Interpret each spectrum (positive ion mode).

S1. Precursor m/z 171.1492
1) 58.0656 / 18 <C3H8N+>
2) 70.0654 / 7 <C4H8N+>
3) 100.0757 / 100 <C5H10NO+ (C4H9N lost)>
4) 171.1492 / 72 <C9H19N2O+ precursor>
Result: Ion formula C9H19N2O+; adduct and structure open. Elutes at 17 s.

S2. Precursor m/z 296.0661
1) 86.0965 / 15 <C5H12N+>
2) 104.1070 / 100 <C5H14NO+ choline>
3) 236.9923 / 27 <C5H11KO6P+ (piece *CCOP(=O)([O-])OCC(O)CO)>
4) 296.0653 / 23 <C8H20KNO6P+ precursor>
Result: [M+K]+ of C8H20NO6P: Glycero-3-phosphocholine, C[N+](C)(C)CCOP(=O)([O-])OCC(O)CO. Likely class: Glycerophospholipids. Elutes at 20 s.
Candidates for C8H20NO6P [M+K]+, with the chance of each: Glycero-3-phosphocholine, C[N+](C)(C)CCOP(=O)([O-])OCC(O)CO 95% | not listed 5%

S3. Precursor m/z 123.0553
1) 72.9374 / 1
2) 80.0497 / 11 <C5H6N+ (HNCO lost)>
3) 81.0449 / 2 <C4H5N2+ (C2H2O lost)>
4) 82.0482 / 1
5) 95.0491 / 3
6) 96.0444 / 4 <C5H6NO+ (HCN lost)>
7) 100.0244 / 2
8) 106.0288 / 3 <C6H4NO+ (NH3 lost)>
9) 118.0347 / 1
10) 123.0552 / 100 <C6H7N2O+ precursor>
Result: [M+H]+ of C6H6N2O: Nicotinamide, NC(=O)c1cccnc1. Likely class: Pyridines and derivatives. Elutes at 21 s.
Candidates for C6H6N2O [M+H]+, with the chance of each: Nicotinamide, NC(=O)c1cccnc1 91% | not listed 9%

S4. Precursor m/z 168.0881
1) 126.0662 / 100 <C5H8N3O+ (CH2N2 lost)>
2) 144.9976 / 6
3) 151.0615 / 77 <C6H7N4O+ (NH3 lost)>
4) 168.0881 / 49 <C6H10N5O+ precursor>
Result: C6H10N5O+; most likely C6H9N5O as [M+H]+. No structure assigned. Elutes at 25 s.

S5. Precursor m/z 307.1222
1) 55.8964 / 6
2) 122.0711 / 38 <C6H8N3+>
3) 144.0478 / 41 <C6H10NOS+>
4) 159.1109 / 6
5) 164.0819 / 100 <C8H10N3O+>
6) 175.0012 / 12
7) 222.9495 / 7
8) 257.9359 / 7
Result: C14H19N4O2S+; most likely C14H19N4O2S as [M]+. No structure assigned. Likely class: Diazines. Elutes at 27 s.
Candidates for C14H19N4O2S [M]+, with the chance of each: CC(=O)Nc1nc(C)ncc1C[n+]1csc(CCO)c1C (in silico) 20% | CC(=O)OCCc1sc[n+](Cc2cnc(C)nc2N)c1C 9% | CC(=O)Nc1ccc(C[n+]2csc(CCO)c2C)c(N)n1 3% | not listed 68%

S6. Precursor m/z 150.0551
1) 67.0546 / 9 <C5H7+ (C3HNO2 lost)>
2) 94.0650 / 35 <C6H8N+ (C2O2 lost)>
3) 99.0029 / 5
4) 105.9630 / 3
5) 106.0654 / 16 <C7H8N+ (CO2 lost)>
6) 114.9680 / 3
7) 116.9662 / 3
8) 122.0191 / 29
9) 122.0600 / 29 <C7H8NO+ (CO lost)>
10) 122.0704 / 4
11) 132.0036 / 7
12) 150.0550 / 100 <C8H8NO2+ precursor>
Result: Ion formula C8H8NO2+; adduct and structure open. Likely class: Pyridines and derivatives. Elutes at 34 s.
Candidates for C8H9NO3 [M+H-H2O]+, with the chance of each: Pyridoxal, Cc1ncc(CO)c(C=O)c1O 30% | not listed 70%

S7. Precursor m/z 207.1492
1) 55.0183 / 44 <C3H3O+>
2) 72.0810 / 39 <C4H10N+>
3) 73.0825 / 5
4) 79.0544 / 16 <C6H7+>
5) 80.0140 / 5 <C4H2NO+>
6) 81.0699 / 22 <C6H9+>
7) 91.0543 / 21 <C7H7+>
8) 99.0440 / 10
9) 109.0648 / 44 <C7H9O+ (C5H10N2 lost)>
10) 111.0441 / 23
11) 120.0805 / 9 <C8H10N+ (C4H9NO lost)>
12) 137.0596 / 60
13) 147.0809 / 10 <C10H11O+ (C2H8N2 lost)>
14) 147.1892 / 5
15) 153.0909 / 9
16) 163.0386 / 26
17) 189.0904 / 8
18) 190.1224 / 100 <C12H16NO+ (NH3 lost)>
19) 203.7801 / 5
20) 207.1493 / 24 <C12H19N2O+ precursor>
Result: C12H19N2O+; most likely C12H18N2O as [M+H]+. No structure assigned. Likely class: Benzene and substituted derivatives. Elutes at 59 s.
Candidates for C12H18N2O [M+H]+, with the chance of each: N-(4-aminobutyl)-2-phenylacetamide, NCCCCNC(=O)Cc1ccccc1 (in silico) 20% | N-(4-aminobutyl)-4-methylbenzamide, Cc1ccc(C(=O)NCCCCN)cc1 (in silico) 3% | not listed 77%

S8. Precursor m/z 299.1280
1) 67.8928 / 6
2) 71.0152 / 6
3) 74.8813 / 5
4) 77.9718 / 5
5) 82.0915 / 5
6) 84.0814 / 7
7) 123.0443 / 9 <C7H7O2+>
8) 175.0760 / 6 <C11H11O2+>
9) 194.1095 / 12 <C15H14+•>
10) 207.1162 / 9 <C16H15+ (C2H4O4 lost)>
11) 209.1324 / 100 <C16H17+ (C2H2O4 lost)>
12) 225.1276 / 9 <C16H17O+ (C2H2O3 lost)>
13) 237.1282 / 14 <C17H17O+ (CH2O3 lost)>
14) 240.9029 / 7
15) 253.1222 / 20 <C17H17O2+ (CH2O2 lost)>
16) 255.1379 / 7 <C17H19O2+ (CO2 lost)>
17) 265.2960 / 6
18) 271.1321 / 25 <C17H19O3+ (CO lost)>
19) 281.1183 / 9
20) 299.1273 / 22 <C18H19O4+ precursor>
Result: Ion formula C18H19O4+; adduct and structure open. Elutes at 153 s.
Candidates for C18H18O4 [M+H]+, with the chance of each: Cc1ccc2c3c1C1OC4C5OC(=O)C(CC2)(C4C)C3(O)C15 13% | C=CC1OC(=O)C=C2C1=CC1OC(=O)C3(C)C=CCC2(C)C13 (in silico) 7% | not listed 80%

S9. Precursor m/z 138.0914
1) 55.0548 / 4 <C4H7+ (C4H5NO lost)>
2) 55.9349 / 27
3) 56.9653 / 10
4) 69.0340 / 15 <C4H5O+ (C4H7N lost)>
5) 70.0656 / 5 <C4H8N+ (C4H4O lost)>
6) 72.9374 / 4
7) 82.0652 / 17 <C5H8N+ (C3H4O lost)>
8) 84.0445 / 10 <C4H6NO+ (C4H6 lost)>
9) 86.0601 / 4 <C4H8NO+ (C4H4 lost)>
10) 88.9684 / 7
11) 91.0545 / 4 <C7H7+ (CH5NO lost)>
12) 93.0700 / 12 <C7H9+ (CH3NO lost)>
13) 95.0730 / 4
14) 95.0859 / 4 <C7H11+ (HNCO lost)>
15) 96.0443 / 7 <C5H6NO+ (C3H6 lost)>
16) 96.0809 / 5 <C6H10N+ (C2H2O lost)>
17) 97.0523 / 7
18) 110.0601 / 9 <C6H8NO+ (C2H4 lost)>
19) 110.0965 / 89 <C7H12N+ (CO lost)>
20) 113.9637 / 8
21) 114.9710 / 8
22) 128.9509 / 37
23) 138.0914 / 100 <C8H12NO+ precursor>
Result: Ion formula C8H12NO+; adduct and structure open. Elutes at 154 s.

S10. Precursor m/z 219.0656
1) 91.8945 / 4
2) 115.8889 / 4
3) 117.0695 / 4 <C9H9+>
4) 133.0645 / 6 <C9H9O+ (C3H2O3 lost)>
5) 145.0647 / 8 <C10H9O+ (C2H2O3 lost)>
6) 149.0595 / 25 <C9H9O2+ (C3H2O2 lost)>
7) 163.0756 / 9 <C10H11O2+ (C2O2 lost)>
8) 165.0184 / 7 <C8H5O4+ (C4H6 lost)>
9) 173.0595 / 20 <C11H9O2+ (CH2O2 lost)>
10) 175.0753 / 5 <C11H11O2+ (CO2 lost)>
11) 177.0554 / 4 <C10H9O3+ (C2H2O lost)>
12) 191.0337 / 10 <C10H7O4+ (C2H4 lost)>
13) 191.0699 / 13 <C11H11O3+ (CO lost)>
14) 201.0544 / 80 <C12H9O3+ (H2O lost)>
15) 219.0653 / 100 <C12H11O4+ precursor>
Result: C12H11O4+; most likely C12H10O4 as [M+H]+. No structure assigned. Elutes at 168 s.

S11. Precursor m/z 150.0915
1) 99.0033 / 5
2) 122.0189 / 11
3) 122.0963 / 100 <C8H12N+ (CO lost)>
4) 150.0913 / 73 <C9H12NO+ precursor>
Result: Ion formula C9H12NO+; adduct and structure open. Elutes at 169 s.

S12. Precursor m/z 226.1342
1) 94.0651 / 10 <C6H8N+>
2) 106.0652 / 3 <C7H8N+>
3) 108.0808 / 15 <C7H10N+>
4) 119.0604 / 12 <C7H7N2+>
5) 133.0760 / 16 <C8H9N2+ (C6H7N lost)>
6) 134.0600 / 1
7) 209.1073 / 12 <C14H13N2+ (NH3 lost)>
8) 226.1339 / 100 <C14H16N3+ precursor>
Result: C14H16N3+; most likely C14H15N3 as [M+H]+. No structure assigned. Elutes at 173 s.
Candidates for C14H15N3 [M+H]+, with the chance of each: Cyprodinil, Cc1cc(C2CC2)nc(Nc2ccccc2)n1 46% | not listed 54%

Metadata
Source given for the study: environmental samples
Mass spectrometer: Q Exactive
Preparation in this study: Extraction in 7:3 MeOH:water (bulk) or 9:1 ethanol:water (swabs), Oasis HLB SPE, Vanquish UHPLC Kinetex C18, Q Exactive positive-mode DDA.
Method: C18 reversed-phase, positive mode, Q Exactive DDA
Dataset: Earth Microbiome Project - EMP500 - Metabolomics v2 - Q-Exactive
